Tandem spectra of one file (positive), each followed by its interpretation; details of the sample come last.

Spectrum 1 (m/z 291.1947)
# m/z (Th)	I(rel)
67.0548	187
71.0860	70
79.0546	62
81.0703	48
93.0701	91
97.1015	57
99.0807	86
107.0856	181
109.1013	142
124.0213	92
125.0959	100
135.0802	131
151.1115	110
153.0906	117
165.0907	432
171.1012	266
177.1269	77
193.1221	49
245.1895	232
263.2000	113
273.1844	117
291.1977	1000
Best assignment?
Unassigned. Retention time: 15.0 min.

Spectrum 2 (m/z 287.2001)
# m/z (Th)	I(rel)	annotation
85.0650	263	C5H9O+
95.0855	32
171.0802	89	C12H11O+
187.1110	34
195.1163	43
211.1475	35
213.1267	244	C15H17O+ loss of C4H10O
225.1631	31
227.1426	327	C16H19O+ loss of C3H8O
227.1778	90
241.1944	32
251.1785	90	C19H23+ loss of 2 H2O
269.1891	1000	C19H25O+ loss of H2O
287.1996	844	C19H27O2+ precursor
Best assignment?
Ion C19H27O2+, likely [M+H]+ of C19H26O2; structure open. Confidence 0.87. Retention time: 15.0 min.
Possible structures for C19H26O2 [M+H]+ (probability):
- 19-Nor-4-hydroxyabieta-8,11,13-trien-7-one, CC(C)c1ccc2c(c1)C(=O)CC1C(C)(O)CCCC21C 15%
- none of these 85%

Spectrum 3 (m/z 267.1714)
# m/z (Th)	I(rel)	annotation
98.9843	1000	H4O4P+
116.9946	38
155.0463	208	C4H12O4P+
211.1092	94	C8H20O4P+ loss of C4H8
267.1720	158	C12H28O4P+ precursor
Annotation?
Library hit: Tributyl phosphate; C12H27O4P; [M+H]+; CCCCOP(=O)(OCCCC)OCCCC. The isomer Triisobutyl phosphate (CC(C)COP(=O)(OCC(C)C)OCC(C)C) fits about as well. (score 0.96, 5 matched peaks). Retention time: 15.2 min.

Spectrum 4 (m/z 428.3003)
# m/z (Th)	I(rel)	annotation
57.0702	67	C4H9+
67.0544	59	C5H7+
71.0860	57	C5H11+
81.0700	124	C6H9+
84.0447	177	C4H6NO+
93.0698	91	C7H9+
95.0856	130	C7H11+
107.0857	90	C8H11+
109.1012	85	C8H13+
119.0857	165	C9H11+
126.0540	80	C6H8NO2+
130.0497	637	C5H8NO3+
133.1007	103	C10H13+
156.0652	291	C7H10NO3+
172.0597	107	C7H10NO4+
245.2259	265	C18H29+
263.2365	372	C18H31O+
346.2732	77	C22H36NO2+ loss of CH6O4
374.2683	85	C23H36NO3+ loss of 3 H2O
392.2785	471	C23H38NO4+ loss of 2 H2O
410.2892	1000	C23H40NO5+ loss of H2O
428.2980	619	C23H42NO6+ precursor
Which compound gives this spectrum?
Ion formula C23H42NO6+; adduct and structure open. Confidence 0.99. Retention time: 15.3 min.

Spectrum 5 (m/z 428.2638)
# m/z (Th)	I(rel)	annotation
67.8936	72
67.8975	46
81.0704	41	C6H9+
121.1012	36
135.1166	46	C10H15+
263.1990	75
273.1845	81
291.1945	98	C18H27O3+
365.2315	537	C21H33O5+ loss of CH5NO2
393.2273	32
411.2368	1000	C22H35O7+ loss of NH3
Annotation?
Ion C22H38NO7+, likely [M+NH4]+ of C22H34O7; structure open. Confidence 0.82. Retention time: 15.5 min.
Possible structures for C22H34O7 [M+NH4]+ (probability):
- CC(C)(CCCCc1cc(O)c(O)c(CCCCC(C)(C)C(=O)O)c1O)C(=O)O 8%
- CC(C)(CCCCc1c(O)cc(O)c(O)c1CCCCC(C)(C)C(=O)O)C(=O)O 6%
- CC(C)(CCCCc1cc(O)c(CCCCC(C)(C)C(=O)O)c(O)c1O)C(=O)O 5%
- CC(C)(CCCCc1cc(O)c(O)c(O)c1CCCCC(C)(C)C(=O)O)C(=O)O 4%
- none of these 77%

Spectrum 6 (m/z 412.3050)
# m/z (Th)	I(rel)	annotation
81.0701	78	C6H9+
95.0858	106	C7H11+
105.0697	60	C8H9+
109.1010	57	C8H13+
114.0549	93	C5H8NO2+
119.0853	63	C9H11+
121.1009	53	C9H13+
133.1009	57	C10H13+
135.1164	61	C10H15+
138.0548	362	C7H8NO2+
140.0701	157	C7H10NO2+
152.0702	56	C8H10NO2+
156.0650	72	C7H10NO3+
189.1631	104	C14H21+
245.2256	80	C18H29+
263.2361	57	C18H31O+
265.2519	124	C18H33O+
358.2724	138
371.1627	48
376.2832	406	C23H38NO3+ loss of 2 H2O
394.2939	1000	C23H40NO4+ loss of H2O
412.3072	152	C23H42NO5+ precursor
Identity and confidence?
Ion formula C23H42NO5+; adduct and structure open. Confidence 0.99. Retention time: 15.5 min.

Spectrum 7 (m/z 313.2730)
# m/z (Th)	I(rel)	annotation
55.0547	13	C4H7+
57.0341	36	C3H5O+
57.0704	127	C4H9+
67.0546	20	C5H7+
69.0702	26	C5H9+
71.0860	126	C5H11+
81.0702	43	C6H9+
83.0859	47	C6H11+
85.1014	93	C6H13+
95.0856	76	C7H11+
97.1012	27	C7H13+
103.0753	8	C5H11O2+
109.1013	43	C8H13+
123.1165	19	C9H15+
137.1316	8	C10H17+
225.0728	12
239.0888	9
239.2362	21	C16H31O+ loss of C3H6O2
257.2467	23	C16H33O2+ loss of C3H4O
295.1503	10
296.0680	71
313.2727	1000	C19H37O3+ precursor
What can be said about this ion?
[M+H-H2O]+ of MG 16:0, C19H38O4. Confidence 0.91. Retention time: 15.6 min.

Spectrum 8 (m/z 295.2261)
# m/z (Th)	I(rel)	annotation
67.0547	50
71.0860	224
79.0547	61	C6H7+
81.0702	144	C6H9+
93.0701	144	C7H9+
95.0858	126	C7H11+
99.0806	260	C6H11O+
105.0698	50	C8H9+
107.0855	134	C8H11+
119.0856	42	C9H11+
121.1011	192	C9H13+
133.1009	51	C10H13+
135.1166	277	C10H15+
149.1321	89	C11H17+
151.1116	54	C10H15O+
161.1319	74	C12H17+
179.1426	1000	C12H19O+
221.1888	44
235.1688	51	C15H23O2+ loss of C3H8O
259.2043	55
277.2155	899	C18H29O2+ loss of H2O
278.1114	212
Which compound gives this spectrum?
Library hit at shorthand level: FA 18:3;O | C18H30O3 | [M+H]+. The places of the oxygens and of any double bond are not determined. Retention time: 15.6 min.

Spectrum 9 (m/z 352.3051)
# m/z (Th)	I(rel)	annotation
57.0704	94	C4H9+
71.0858	83	C5H11+
85.1016	113	C6H13+
89.0600	558
91.0572	39
93.0368	87
96.9952	49
107.0704	63	C4H11O3+
133.0856	335
151.0962	54	C6H15O4+
177.1118	80
195.1222	980	C8H19O5+
278.1824	66
329.3225	97
335.2783	1000	C18H39O5+ loss of NH3
Which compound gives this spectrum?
Ion C18H42NO5+, likely [M+NH4]+ of C18H38O5; structure open. Confidence 0.95. Retention time: 15.6 min.
Possible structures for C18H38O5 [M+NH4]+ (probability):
- 2-[2-[2-(2-decoxyethoxy)ethoxy]ethoxy]ethanol, CCCCCCCCCCOCCOCCOCCOCCO 37%
- 2-[2-[2-[2-(8-methylnonoxy)ethoxy]ethoxy]ethoxy]ethanol, CC(C)CCCCCCCOCCOCCOCCOCCO 5%
- none of these 58%

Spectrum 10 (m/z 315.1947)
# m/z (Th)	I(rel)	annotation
95.0856	25	C7H11+
109.1013	87	C8H13+
131.0849	12	C10H11+
143.0852	11	C11H11+
147.0800	14	C10H11O+
173.0958	21	C12H13O+
211.1476	20	C16H19+
237.1633	10
255.1735	258	C18H23O+ loss of C2H4O2
273.1840	132	C18H25O2+ loss of C2H2O
297.1830	8
298.0640	8
315.1966	1000	C20H27O3+ precursor
Annotation?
Ion formula C20H27O3+; adduct and structure open. Confidence 1.00. Retention time: 15.7 min.

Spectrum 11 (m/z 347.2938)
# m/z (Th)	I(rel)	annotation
71.0495	188	C4H7O+
81.0702	263	C6H9+
95.0858	419	C7H11+
107.0857	226	C8H11+
109.1012	448	C8H13+
119.0856	202	C9H11+
121.1010	483	C9H13+
127.1115	505	C8H15O+
133.1011	302	C10H13+
135.1166	481	C10H15+
147.1167	214	C11H15+
149.1322	284	C11H17+
153.1271	361	C10H17O+
161.1321	249	C12H17+
163.1478	338	C12H19+
189.1635	356	C14H21+
203.1788	216	C15H23+
243.2101	300	C18H27+
261.2203	220	C18H29O+ loss of C5H10O
311.2721	303	C23H35+ loss of 2 H2O
329.2830	967	C23H37O+ loss of H2O
347.2930	1000	C23H39O2+ precursor
What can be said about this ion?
Ion formula C23H39O2+; adduct and structure open. Confidence 0.99. Retention time: 15.8 min.

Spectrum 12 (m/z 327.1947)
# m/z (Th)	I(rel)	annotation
89.0599	99
133.0857	61
160.0245	54
213.1267	59	C15H17O+
225.1268	205	C16H17O+
267.1736	1000	C19H23O+ loss of C2H4O2
295.1685	272	C20H23O2+ loss of CH4O
327.1987	378	C21H27O3+ precursor
Identity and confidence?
Ion formula C21H27O3+; adduct and structure open. Confidence 1.00. Retention time: 16.0 min.

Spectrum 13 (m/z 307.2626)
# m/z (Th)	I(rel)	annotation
57.0703	133	C4H9+
69.0702	211	C5H9+
71.0860	173	C5H11+
81.0701	146	C6H9+
83.0859	171	C6H11+
95.0856	190	C7H11+
109.1011	123	C8H13+
111.0441	1000	C6H7O2+
121.1009	134	C9H13+
123.1166	113	C9H15+
135.1167	136	C10H15+
153.0908	155	C9H13O2+
167.1063	412	C10H15O2+
181.1221	414	C11H17O2+
195.1375	437	C12H19O2+
209.1532	409	C13H21O2+ loss of C7H14
223.1688	581	C14H23O2+ loss of C6H12
237.1841	660	C15H25O2+ loss of C5H10
251.2001	577	C16H27O2+ loss of C4H8
265.2150	112	C17H29O2+ loss of C3H6
290.1113	189
307.2619	797	C20H35O2+ precursor
What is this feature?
Ion formula C20H35O2+; adduct and structure open. Confidence 1.00. Retention time: 16.1 min.

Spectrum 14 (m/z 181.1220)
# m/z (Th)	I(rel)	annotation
70.9422	18
93.0701	29	C7H9+ loss of C4H8O2
95.0857	35	C7H11+ loss of C4H6O2
107.0855	34	C8H11+ loss of C3H6O2
111.0441	48	C6H7O2+ loss of C5H10
111.0806	21	C7H11O+ loss of C4H6O
111.9683	30
112.9669	16
116.9718	108
125.0596	133	C7H9O2+ loss of C4H8
129.9787	14
135.1165	58	C10H15+ loss of CH2O2
139.0752	14	C8H11O2+ loss of C3H6
139.9636	16
139.9875	107
145.1009	44	C11H13+ loss of 2 H2O
148.9612	19
153.1271	29	C10H17O+ loss of CO
157.9735	26
163.1115	54	C11H15O+ loss of H2O
171.9773	20
181.1219	1000	C11H17O2+ precursor
Annotation?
Ion C11H17O2+, likely [M+H]+ of C11H16O2; structure open. Confidence 0.92. Retention time: 16.1 min.

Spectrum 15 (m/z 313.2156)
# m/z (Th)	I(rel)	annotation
159.1166	43	C12H15+
211.1476	100	C16H19+
253.1944	1000	C19H25+ loss of C2H4O2
281.1892	85	C20H25O+ loss of CH4O
313.2154	694	C21H29O2+ precursor
Identity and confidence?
Ion formula C21H29O2+; adduct and structure open. Likely class: Prenol lipids. Confidence 1.00. Retention time: 16.2 min.

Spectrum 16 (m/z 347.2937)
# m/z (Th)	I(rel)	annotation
68.0282	140
69.0704	256	C5H9+
81.0702	225	C6H9+
93.0700	141	C7H9+
95.0858	537	C7H11+
107.0855	228	C8H11+
109.1012	513	C8H13+
121.1011	593	C9H13+
133.1009	192	C10H13+
135.1172	168	C10H15+
139.1114	185	C9H15O+
147.1164	159	C11H15+
149.1318	185	C11H17+
161.1326	156	C12H17+
189.1632	143	C14H21+
191.1432	175	C13H19O+
203.1785	344	C15H23+
207.1742	140	C14H23O+
209.1533	416	C13H21O2+
311.2720	122	C23H35+ loss of 2 H2O
329.2827	475	C23H37O+ loss of H2O
347.2935	1000	C23H39O2+ precursor
Which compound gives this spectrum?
Ion formula C23H39O2+; adduct and structure open. Confidence 0.99. Retention time: 16.3 min.

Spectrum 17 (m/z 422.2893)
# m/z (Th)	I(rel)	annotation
67.0546	82	C5H7+
67.9123	105
69.0703	61	C5H9+
81.0702	99	C6H9+
82.0654	57	C5H8N+
83.0857	63	C6H11+
95.0857	71	C7H11+
108.0445	68	C6H6NO+
124.0392	64	C6H6NO2+
124.0756	107	C7H10NO+
126.0547	153	C6H8NO2+
138.0547	130	C7H8NO2+
150.0547	242	C8H8NO2+
166.0494	246	C8H8NO3+
206.0801	94	C11H12NO3+
261.2202	135	C18H29O+
342.2781	271	C23H36NO+ loss of CH4O4
360.2891	148	C23H38NO2+ loss of CH2O3
368.2571	72	C24H34NO2+ loss of 3 H2O
386.2683	333	C24H36NO3+ loss of 2 H2O
404.2784	1000	C24H38NO4+ loss of H2O
422.2886	180	C24H40NO5+ precursor
Which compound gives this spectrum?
Ion formula C24H40NO5+; adduct and structure open. Confidence 0.99. Retention time: 16.3 min.

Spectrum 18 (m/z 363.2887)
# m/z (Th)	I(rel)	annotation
69.0704	543	C5H9+
81.0702	470	C6H9+
93.0701	292	C7H9+
95.0857	710	C7H11+
99.0442	286	C5H7O2+
107.0856	328	C8H11+
109.1013	1000	C8H13+
121.1009	397	C9H13+
123.0803	285	C8H11O+
123.1166	278	C9H15+
125.0960	785	C8H13O+
135.1165	491	C10H15+
137.1319	306	C10H17+
149.1324	491	C11H17+
161.1320	334	C12H17+
163.1477	331	C12H19+
189.1633	317	C14H21+
245.2260	626	C18H29+
263.2361	462	C18H31O+
327.2670	283	C23H35O+ loss of 2 H2O
345.2771	798
363.2909	284	C23H39O3+ precursor
Which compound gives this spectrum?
Ion formula C23H39O3+; adduct and structure open. Confidence 1.00. Retention time: 16.5 min.

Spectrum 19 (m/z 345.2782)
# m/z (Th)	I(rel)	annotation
69.0703	271	C5H9+
81.0703	309	C6H9+
89.0600	199
95.0858	474	C7H11+
107.0857	221	C8H11+
109.1013	542	C8H13+
121.1011	259	C9H13+
123.0804	216	C8H11O+
125.0960	894	C8H13O+
133.1008	240	C10H13+
135.1166	350	C10H15+
147.1164	249	C11H15+
149.1325	305	C11H17+
161.1321	269	C12H17+
163.1481	234	C12H19+
189.1636	242	C14H21+
217.1945	301	C16H25+
245.2262	527	C18H29+
263.2365	191	C18H31O+ loss of C5H6O
327.2674	340	C23H35O+ loss of H2O
328.2043	418
345.2777	1000	C23H37O2+ precursor
Best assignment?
Ion formula C23H37O2+; adduct and structure open. Confidence 0.99. May be an in-source fragment of scan 18. Retention time: 16.5 min.

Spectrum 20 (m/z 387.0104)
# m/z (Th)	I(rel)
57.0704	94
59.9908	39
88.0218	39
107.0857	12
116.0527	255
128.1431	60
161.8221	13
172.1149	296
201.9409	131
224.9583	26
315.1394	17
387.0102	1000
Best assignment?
No annotation. Retention time: 16.7 min.

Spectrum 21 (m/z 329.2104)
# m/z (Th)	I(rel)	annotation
187.1113	1000	C13H15O+
199.1113	33
213.1266	40	C15H17O+
227.1424	75	C16H19O+
269.1892	249	C19H25O+ loss of C2H4O2
329.2106	917	C21H29O3+ precursor
Annotation?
Ion formula C21H29O3+; adduct and structure open. Likely class: Prenol lipids. Confidence 1.00. Retention time: 16.9 min.

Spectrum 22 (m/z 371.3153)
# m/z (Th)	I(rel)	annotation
67.9958	275
69.0702	127	C5H9+
81.0702	239	C6H9+
83.0859	174	C6H11+
89.0601	556
95.0858	225	C7H11+
97.1012	156	C7H13+
109.1012	196	C8H13+
111.1169	126	C8H15+
121.1012	220	C9H13+
123.1168	137	C9H15+
133.0857	333
135.1165	286	C10H15+
149.1321	162	C11H17+
163.1471	125	C12H19+
177.1121	177
227.1272	243
228.1307	230
261.2570	441	C19H33+
279.2676	1000	C19H35O+ loss of C3H8O3
297.2780	147	C19H37O2+ loss of C3H6O2
353.3058	634
What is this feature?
[M+H]+ of MG 19:1, C22H42O4. Confidence 0.93. Retention time: 17.1 min.

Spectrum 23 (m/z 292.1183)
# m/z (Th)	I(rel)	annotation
69.0703	316	C5H9+
83.0859	125	C6H11+
167.9932	971	C7H6NS2+
292.1181	1000	C16H22NS2+ precursor
What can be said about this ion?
Ion C16H22NS2+, likely [M+H]+ of C16H21NS2; structure open. Likely class: Benzothiazoles. Confidence 0.91. Retention time: 17.3 min.

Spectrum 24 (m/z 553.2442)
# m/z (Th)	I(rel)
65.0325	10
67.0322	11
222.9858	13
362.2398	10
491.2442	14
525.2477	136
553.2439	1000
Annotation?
Unknown. Retention time: 17.3 min.

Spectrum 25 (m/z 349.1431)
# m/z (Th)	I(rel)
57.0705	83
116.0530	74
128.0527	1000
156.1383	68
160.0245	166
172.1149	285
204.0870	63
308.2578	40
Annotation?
Not annotated. Retention time: 17.4 min.

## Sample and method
Sample origin: Solanum
Mass spectrometer: Q Exactive Plus
Preparation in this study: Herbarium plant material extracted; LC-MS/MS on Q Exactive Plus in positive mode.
Method: positive mode, Q Exactive Plus
Material: herbarium plant specimen
Title: RFA Herbarium Solanum samples 2018
Tags: Solanum, Herbarium
Repository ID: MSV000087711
